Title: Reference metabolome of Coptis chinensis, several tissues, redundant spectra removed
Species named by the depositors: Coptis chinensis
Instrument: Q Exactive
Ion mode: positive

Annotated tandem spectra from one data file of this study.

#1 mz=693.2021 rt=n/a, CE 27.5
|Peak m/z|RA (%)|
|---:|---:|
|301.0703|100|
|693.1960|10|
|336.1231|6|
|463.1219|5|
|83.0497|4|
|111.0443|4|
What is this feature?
C32H37O17+; most likely C32H36O17 as [M+H]+. No structure assigned. Class: Flavonoids. (p = 0.94).
Peak assignments: 83.0497: C5H7O+ | 301.0703: C16H13O6+ | 463.1219: C22H23O11+ | 693.1960: C32H37O17+ precursor

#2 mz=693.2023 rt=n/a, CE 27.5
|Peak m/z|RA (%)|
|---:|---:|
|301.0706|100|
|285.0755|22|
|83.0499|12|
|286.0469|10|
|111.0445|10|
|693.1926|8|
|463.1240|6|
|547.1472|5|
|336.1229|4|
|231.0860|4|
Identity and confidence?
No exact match. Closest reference: Isolinariinn C, COc1ccc(-c2cc(=O)c3c(O)c(OC)c(OC4OC(COC5OC(C)C(O)C(OC(C)=O)C5OC(C)=O)C(O)C(O)C4O)cc3o2)cc1 ([M+H]+ 707.2182), shifted by -14.0157 (-CH2). Formula C32H36O17, [M+H]+. The scaffold is a hypothesis.
Peak assignments: 83.0499: C5H7O+ | 111.0445: C6H7O2+ | 231.0860: C10H15O6+ | 286.0469: C15H10O6+• | 301.0706: C16H13O6+ | 463.1240: C22H23O11+

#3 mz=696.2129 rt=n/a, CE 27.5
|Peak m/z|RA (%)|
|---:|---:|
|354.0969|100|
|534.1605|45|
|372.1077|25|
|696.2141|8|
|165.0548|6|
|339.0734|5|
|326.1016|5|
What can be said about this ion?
Best ion formula, uncertain: C31H38NO17+. (p = 0.80).
Peak assignments: 165.0548: C9H9O3+ | 326.1016: C18H16NO5+ | 354.0969: C19H16NO6+ | 372.1077: C19H18NO7+ | 534.1605: C25H28NO12+ (loss of C6H10O5) | 696.2141: C31H38NO17+ precursor

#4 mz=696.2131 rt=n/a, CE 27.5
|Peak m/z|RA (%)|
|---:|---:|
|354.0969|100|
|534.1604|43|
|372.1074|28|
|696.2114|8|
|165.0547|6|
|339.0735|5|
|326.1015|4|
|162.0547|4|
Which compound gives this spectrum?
Best ion formula, uncertain: C31H38NO17+. (p = 0.80).
Peak assignments: 165.0547: C9H9O3+ | 326.1015: C18H16NO5+ | 354.0969: C19H16NO6+ | 372.1074: C19H18NO7+ | 534.1604: C25H28NO12+ (loss of C6H10O5) | 696.2114: C31H38NO17+ precursor

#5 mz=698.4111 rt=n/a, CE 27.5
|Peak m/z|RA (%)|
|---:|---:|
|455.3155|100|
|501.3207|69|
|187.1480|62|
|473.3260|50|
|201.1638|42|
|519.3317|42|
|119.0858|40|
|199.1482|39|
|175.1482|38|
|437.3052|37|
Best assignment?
The ion is C36H60NO12+. Class: Prenol lipids. (p = 1.00).
Peak assignments: 119.0858: C9H11+ | 175.1482: C13H19+ | 187.1480: C14H19+ | 199.1482: C15H19+ | 201.1638: C15H21+ | 455.3155: C29H43O4+ | 473.3260: C29H45O5+ | 501.3207: C30H45O6+ (loss of C6H15NO6) | 519.3317: C30H47O7+ (loss of C6H13NO5)

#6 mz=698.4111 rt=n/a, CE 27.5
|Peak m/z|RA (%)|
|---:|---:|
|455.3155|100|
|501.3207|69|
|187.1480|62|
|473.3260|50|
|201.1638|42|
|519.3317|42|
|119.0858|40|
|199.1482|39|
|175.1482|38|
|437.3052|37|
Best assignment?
The ion is C36H60NO12+. Class: Prenol lipids. (p = 1.00).
Peak assignments: 119.0858: C9H11+ | 175.1482: C13H19+ | 187.1480: C14H19+ | 199.1482: C15H19+ | 201.1638: C15H21+ | 455.3155: C29H43O4+ | 473.3260: C29H45O5+ | 501.3207: C30H45O6+ (loss of C6H15NO6) | 519.3317: C30H47O7+ (loss of C6H13NO5)

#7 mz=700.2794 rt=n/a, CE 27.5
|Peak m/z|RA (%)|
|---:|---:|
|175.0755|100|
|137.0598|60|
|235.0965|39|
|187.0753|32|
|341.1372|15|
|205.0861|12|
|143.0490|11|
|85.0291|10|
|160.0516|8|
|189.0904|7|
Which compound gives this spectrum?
Pinoresinol diglucoside, C32H42O16, [M+NH4]+, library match (level 2). SMILES COc1cc(C2OCC3C(c4ccc(OC5OC(CO)C(O)C(O)C5O)c(OC)c4)OCC23)ccc1OC1OC(CO)C(O)C(O)C1O Regioisomers cannot be ruled out by MS2.
Peak assignments: 85.0291: C4H5O2+ | 137.0598: C8H9O2+ | 143.0490: C10H7O+ | 175.0755: C11H11O2+ | 187.0753: C12H11O2+ | 189.0904: C12H13O2+ | 205.0861: C12H13O3+ | 235.0965: C13H15O4+ | 341.1372: C20H21O5+

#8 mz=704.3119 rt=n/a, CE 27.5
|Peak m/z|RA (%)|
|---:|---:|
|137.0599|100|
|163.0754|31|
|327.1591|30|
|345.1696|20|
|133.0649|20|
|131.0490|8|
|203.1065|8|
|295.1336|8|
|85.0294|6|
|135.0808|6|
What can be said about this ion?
The ion is C32H50NO16+. (p = 0.99).
Peak assignments: 85.0294: C4H5O2+ | 131.0490: C9H7O+ | 133.0649: C9H9O+ | 135.0808: C9H11O+ | 137.0599: C8H9O2+ | 163.0754: C10H11O2+ | 203.1065: C13H15O2+ | 295.1336: C19H19O3+ | 327.1591: C20H23O4+ | 345.1696: C20H25O5+

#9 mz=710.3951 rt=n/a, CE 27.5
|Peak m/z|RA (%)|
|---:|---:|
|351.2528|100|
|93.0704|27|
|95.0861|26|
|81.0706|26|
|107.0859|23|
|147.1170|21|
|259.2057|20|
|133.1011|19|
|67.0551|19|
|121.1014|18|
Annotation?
C33H60NO15+; most likely C33H56O15 as [M+NH4]+. No structure assigned. (p = 0.92).
Peak assignments: 67.0551: C5H7+ | 81.0706: C6H9+ | 93.0704: C7H9+ | 95.0861: C7H11+ | 107.0859: C8H11+ | 121.1014: C9H13+ | 133.1011: C10H13+ | 147.1170: C11H15+ | 259.2057: C18H27O+ | 351.2528: C21H35O4+

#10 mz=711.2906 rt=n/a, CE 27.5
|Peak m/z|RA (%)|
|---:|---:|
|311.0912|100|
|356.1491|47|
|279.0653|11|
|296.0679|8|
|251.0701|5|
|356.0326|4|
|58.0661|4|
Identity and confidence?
The ion is C40H43N2O10+. (p = 0.97).
Peak assignments: 251.0701: C16H11O3+ | 279.0653: C17H11O4+ | 311.0912: C18H15O5+ | 356.1491: C20H22NO5+
Ranked candidates for C20H21NO5 [2M+H]+: COc1ccc(OC)c(-c2cc3ccc(O)c(CN(C)C)c3oc2=O)c1 0.13 | COC1=CC(=O)c2ccc3c(CCN(C)C)cc(OC)c(O)c3c2C1=O (in silico) 0.10 | none of these 0.77

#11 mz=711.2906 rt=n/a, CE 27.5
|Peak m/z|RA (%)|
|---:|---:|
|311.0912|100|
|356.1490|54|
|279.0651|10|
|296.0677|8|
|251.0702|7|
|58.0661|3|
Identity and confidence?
The ion is C40H43N2O10+. (p = 0.97).
Peak assignments: 251.0702: C16H11O3+ | 279.0651: C17H11O4+ | 311.0912: C18H15O5+ | 356.1490: C20H22NO5+

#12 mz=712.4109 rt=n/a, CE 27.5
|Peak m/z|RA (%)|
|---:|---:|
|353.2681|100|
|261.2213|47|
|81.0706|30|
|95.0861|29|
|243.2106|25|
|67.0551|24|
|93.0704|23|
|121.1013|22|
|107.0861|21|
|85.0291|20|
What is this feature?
C33H62NO15+; most likely C33H58O15 as [M+NH4]+. No structure assigned. (p = 0.92).
Peak assignments: 67.0551: C5H7+ | 81.0706: C6H9+ | 85.0291: C4H5O2+ | 93.0704: C7H9+ | 95.0861: C7H11+ | 107.0861: C8H11+ | 121.1013: C9H13+ | 243.2106: C18H27+ | 261.2213: C18H29O+ | 353.2681: C21H37O4+
